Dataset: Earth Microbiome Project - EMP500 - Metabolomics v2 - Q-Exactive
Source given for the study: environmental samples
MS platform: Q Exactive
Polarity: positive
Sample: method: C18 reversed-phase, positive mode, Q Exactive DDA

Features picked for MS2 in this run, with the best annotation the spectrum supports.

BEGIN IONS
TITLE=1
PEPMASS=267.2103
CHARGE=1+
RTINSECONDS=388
133.1008 24 C10H13+
141.0696 57 C11H9+
147.0801 24
169.1010 51 C13H13+ (C7H14 lost)
171.1170 25 C13H15+ (C7H12 lost)
183.1167 46 C14H15+ (C6H12 lost)
197.1317 17 C15H17+ (C5H10 lost)
234.1407 19
249.1635 21
267.2105 100 C20H27+ precursor
END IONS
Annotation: Composition C20H27+; not identified further.

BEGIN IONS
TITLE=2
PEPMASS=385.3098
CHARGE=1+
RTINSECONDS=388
69.0702 38 C5H9+
81.0700 20 C6H9+
93.0697 19 C7H9+
95.0855 16 C7H11+
107.0856 31 C8H11+
121.1009 11 C9H13+
135.1167 10 C10H15+
149.1324 17 C11H17+
163.1481 13 C12H19+
385.3107 100 C26H41O2+ precursor
END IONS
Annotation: Composition C26H41O2+; not identified further.

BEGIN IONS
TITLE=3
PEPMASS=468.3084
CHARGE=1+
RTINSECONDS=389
57.0702 9 C4H9+
62.0604 27 C2H8NO+
71.0858 14 C5H11+
83.0853 9 C6H11+
89.0598 18 C4H9O2+
155.0102 13 C3H8O5P+
224.9420 7
296.2971 9
327.2895 100 C20H39O3+
468.3153 15
END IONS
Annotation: Lipid: LPE 17:0 (C22H46NO7P, [M+H]+).

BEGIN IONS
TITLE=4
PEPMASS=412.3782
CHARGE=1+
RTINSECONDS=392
57.0704 5 C4H9+
62.0604 15 C2H8NO+
84.0808 4 C5H10N+
85.0648 8 C5H9O+
102.0913 18 C5H12NO+
123.1167 5 C9H15+
255.2316 52 C16H31O2+
272.2585 12 C16H34NO2+
312.2895 80 C19H38NO2+
412.3784 100 C25H50NO3+ precursor
END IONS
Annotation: C25H50NO3+; most likely C25H49NO3 as [M+H]+. No structure assigned. Likely class: Fatty Acyls.
Chance of each structure for C25H49NO3 [M+H]+: CCCCCCCCCCCCCC(=O)OCCN1C(C)(C)CC(O)CC1(C)C (in silico) (0.18) | something else (0.82)

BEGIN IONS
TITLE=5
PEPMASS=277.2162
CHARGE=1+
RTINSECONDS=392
57.0704 16 C4H9+
81.0699 10 C6H9+
93.0699 19 C7H9+
95.0855 10 C7H11+
107.0855 17 C8H11+
121.1011 15 C9H13+
135.1166 18 C10H15+
179.1064 13 C11H15O2+ (C7H14 lost)
235.1692 100 C15H23O2+ (C3H6 lost)
277.2159 37 C18H29O2+ precursor
END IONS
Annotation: Composition C18H29O2+; not identified further.

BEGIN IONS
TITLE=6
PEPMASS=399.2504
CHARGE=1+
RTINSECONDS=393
55.0547 35 C4H7+
57.0703 100 C4H9+
59.0495 8 C3H7O+
83.0856 42 C6H11+
98.9841 20 H4O4P+
101.0961 57 C6H13O+
143.0101 19 C2H8O5P+
199.0728 100 C6H16O5P+
299.1615 32 C12H28O6P+
399.2509 8 C18H40O7P+ precursor
END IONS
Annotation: C18H39O7P, seen as [M+H]+; assigned to Tri(butoxyethyl)phosphate, CCCCOCCOP(=O)(OCCOCCCC)OCCOCCCC. Likely class: Organic phosphoric acids and derivatives.
Chance of each structure for C18H39O7P [M+H]+: Tri(butoxyethyl)phosphate, CCCCOCCOP(=O)(OCCOCCCC)OCCOCCCC (0.97) | something else (0.03)

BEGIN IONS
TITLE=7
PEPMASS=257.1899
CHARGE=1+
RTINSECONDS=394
121.1011 15 C9H13+
145.1010 13 C11H13+
157.1011 18 C12H13+
159.1167 19 C12H15+ (C6H10O lost)
171.1167 14 C13H15+ (C5H10O lost)
173.1324 33 C13H17+ (C5H8O lost)
183.1167 13 C14H15+ (C4H10O lost)
199.1479 26 C15H19+ (C3H6O lost)
239.1793 17 C18H23+ (H2O lost)
257.1898 100 C18H25O+ precursor
END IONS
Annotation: Composition C18H25O+; not identified further. Likely class: Prenol lipids.

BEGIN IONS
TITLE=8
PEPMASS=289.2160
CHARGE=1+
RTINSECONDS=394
99.0804 34 C6H11O+
121.1011 33 C9H13+
157.1011 36 C12H13+
159.1167 43 C12H15+
173.1324 100 C13H17+
183.1168 25
199.1480 32 C15H19+ (C4H10O2 lost)
201.1273 36 C14H17O+ (C5H12O lost)
257.1898 67 C18H25O+ (CH4O lost)
289.2161 98 C19H29O2+ precursor
END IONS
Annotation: Composition C19H29O2+; not identified further.

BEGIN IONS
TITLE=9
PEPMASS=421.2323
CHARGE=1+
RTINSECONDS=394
81.0700 4 C6H9+
95.0855 3 C7H11+
98.9843 7
109.1011 3 C8H13+
141.0884 3 C6H14NaO2+
146.9816 37 C2H5NaO4P+
203.0441 7 C6H13NaO4P+
221.0545 13 C6H15NaO5P+
321.1434 30 C12H27NaO6P+
421.2325 100 C18H39NaO7P+ precursor
END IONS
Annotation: C18H39NaO7P+; most likely C18H39O7P as [M+Na]+. No structure assigned. Likely class: Organic phosphoric acids and derivatives.
Chance of each structure for C18H39O7P [M+Na]+: Tri(butoxyethyl)phosphate, CCCCOCCOP(=O)(OCCOCCCC)OCCOCCCC (0.17) | something else (0.83)

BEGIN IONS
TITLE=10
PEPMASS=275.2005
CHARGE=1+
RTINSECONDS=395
69.0702 4 C5H9+
95.0855 5 C7H11+
111.0804 22 C7H11O+
123.0803 8 C8H11O+
135.0803 14 C9H11O+
171.1167 10 C13H15+
181.1222 16 C11H17O2+ (C7H10 lost)
191.1429 100 C13H19O+ (C5H8O lost)
217.1586 4 C15H21O+ (C3H6O lost)
275.2005 28 C18H27O2+ precursor
END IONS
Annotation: Composition C18H27O2+; not identified further.

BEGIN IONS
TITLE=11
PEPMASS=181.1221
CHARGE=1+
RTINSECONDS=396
93.0699 9 C7H9+ (C4H8O2 lost)
95.0854 12 C7H11+ (C4H6O2 lost)
107.0855 11 C8H11+ (C3H6O2 lost)
121.1011 26 C9H13+ (C2H4O2 lost)
123.0803 11 C8H11O+ (C3H6O lost)
135.1167 26 C10H15+ (CH2O2 lost)
145.1012 7 C11H13+ (2 H2O lost)
149.0960 10 C10H13O+ (CH4O lost)
163.1117 22 C11H15O+ (H2O lost)
181.1221 100 C11H17O2+ precursor
END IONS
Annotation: Composition C11H17O2+; not identified further. Likely class: Benzofurans.

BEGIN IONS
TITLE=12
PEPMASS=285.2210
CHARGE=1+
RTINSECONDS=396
129.0698 26 C10H9+
131.0855 19 C10H11+
145.1011 12 C11H13+
157.1013 13 C12H13+
171.1167 13 C13H15+
183.1166 19 C14H15+
197.1323 13 C15H17+ (C5H12O lost)
201.1276 12 C14H17O+ (C6H12 lost)
267.2104 32 C20H27+ (H2O lost)
285.2209 100 C20H29O+ precursor
END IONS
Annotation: Composition C20H29O+; not identified further.

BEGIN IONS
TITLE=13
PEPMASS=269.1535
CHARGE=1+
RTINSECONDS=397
121.0649 4 C8H9O+
147.0804 14 C10H11O+
149.0597 100 C9H9O2+
269.1535 81 C18H21O2+ precursor
END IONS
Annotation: Composition C18H21O2+; not identified further.

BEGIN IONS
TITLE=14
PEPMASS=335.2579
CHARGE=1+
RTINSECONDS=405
69.0702 7 C5H9+
71.0858 9 C5H11+
81.0700 8 C6H9+
95.0855 6 C7H11+
109.0647 19 C7H9O+
119.0854 7 C9H11+
165.1273 100 C11H17O+
289.2522 7 C20H33O+ (CH2O2 lost)
317.2473 29 C21H33O2+ (H2O lost)
335.2579 57 C21H35O3+ precursor
END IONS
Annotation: Composition C21H35O3+; not identified further.

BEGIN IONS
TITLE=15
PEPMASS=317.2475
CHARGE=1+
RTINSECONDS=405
69.0702 21 C5H9+
93.0698 19 C7H9+
105.0698 27 C8H9+
107.0854 18 C8H11+
119.0855 35 C9H11+
133.1011 22 C10H13+
161.1324 22 C12H17+
177.1272 27 C12H17O+
289.2522 18 C20H33O+ (CO lost)
317.2473 100 C21H33O2+ precursor
END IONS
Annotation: Composition C21H33O2+; not identified further.

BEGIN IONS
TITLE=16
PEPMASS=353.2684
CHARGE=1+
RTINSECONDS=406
71.0858 26 C5H11+
81.0700 21 C6H9+
95.0855 19 C7H11+
99.0804 27 C6H11O+
133.1011 15 C10H13+
165.1273 74 C11H17O+
209.1898 23
289.2523 29 C20H33O+ (CH2O2 + H2O lost)
317.2473 88 C21H33O2+ (2 H2O lost)
335.2578 100 C21H35O3+ (H2O lost)
END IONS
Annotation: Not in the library, but it fragments like FA 18:2;O offset by +56.0262 = +C3H4O. 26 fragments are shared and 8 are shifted. Ion C21H37O4+, neutral C21H36O4. The formula is firmer than the structure.

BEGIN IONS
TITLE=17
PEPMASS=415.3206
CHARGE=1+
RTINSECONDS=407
85.0648 5 C5H9O+
107.0855 4 C8H11+
109.1011 7 C8H13+
119.0854 8 C9H11+
127.1116 32 C8H15O+
159.1166 5 C12H15+
289.2160 23 C19H29O2+
297.2209 8 C21H29O+
315.2316 98 C21H31O2+
415.3202 100 C27H43O3+ precursor
END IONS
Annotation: Composition C27H43O3+; not identified further. Likely class: Steroids and steroid derivatives.

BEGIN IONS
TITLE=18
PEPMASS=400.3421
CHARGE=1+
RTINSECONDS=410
60.0812 11 C3H10N+
85.0285 100 C4H5O2+
341.2682 5 C20H37O4+ (C3H9N lost)
400.3417 43 C23H46NO4+ precursor
END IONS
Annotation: Composition C23H46NO4+; not identified further. Likely class: Fatty Acyls.

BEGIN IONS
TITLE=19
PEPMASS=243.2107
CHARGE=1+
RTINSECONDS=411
95.0855 8 C7H11+
135.1167 7 C10H15+
145.1011 10 C11H13+ (C7H14 lost)
147.1167 10 C11H15+ (C7H12 lost)
159.1169 15 C12H15+ (C6H12 lost)
161.1325 8 C12H17+ (C6H10 lost)
173.1325 39 C13H17+ (C5H10 lost)
187.1480 27 C14H19+ (C4H8 lost)
201.1635 11 C15H21+ (C3H6 lost)
243.2107 100 C18H27+ precursor
END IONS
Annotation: Composition C18H27+; not identified further.

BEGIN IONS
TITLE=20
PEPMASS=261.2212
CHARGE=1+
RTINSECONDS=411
95.0855 48 C7H11+
121.1012 45 C9H13+
133.1011 44 C10H13+
147.1167 62 C11H15+
149.1324 47 C11H17+
173.1324 58 C13H17+ (C5H12O lost)
187.1479 58 C14H19+ (C4H10O lost)
203.1794 100 C15H23+ (C3H6O lost)
243.2106 97 C18H27+ (H2O lost)
261.2212 93 C18H29O+ precursor
END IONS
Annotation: Composition C18H29O+; not identified further.
